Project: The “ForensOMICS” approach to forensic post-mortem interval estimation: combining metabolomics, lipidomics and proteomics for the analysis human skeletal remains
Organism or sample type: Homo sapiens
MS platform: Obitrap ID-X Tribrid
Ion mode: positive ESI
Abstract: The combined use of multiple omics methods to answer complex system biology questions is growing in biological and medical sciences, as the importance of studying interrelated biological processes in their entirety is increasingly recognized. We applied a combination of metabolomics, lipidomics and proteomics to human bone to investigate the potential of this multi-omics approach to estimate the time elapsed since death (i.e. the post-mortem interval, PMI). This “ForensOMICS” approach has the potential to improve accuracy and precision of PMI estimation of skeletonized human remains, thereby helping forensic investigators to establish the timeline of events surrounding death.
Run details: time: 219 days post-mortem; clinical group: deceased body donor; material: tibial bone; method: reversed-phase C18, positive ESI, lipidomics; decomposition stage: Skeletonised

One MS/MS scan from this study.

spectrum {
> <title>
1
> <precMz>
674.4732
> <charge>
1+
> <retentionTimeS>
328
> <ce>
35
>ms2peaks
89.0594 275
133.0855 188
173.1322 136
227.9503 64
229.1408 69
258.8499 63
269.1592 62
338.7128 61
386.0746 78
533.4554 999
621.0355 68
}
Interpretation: Main product ions: 533.4554 C34H61O4+, 173.1322 C13H17+. Level 3: PE 31:2 | C36H68NO8P | [M+H]+. Sum composition; the individual chains are not resolved.
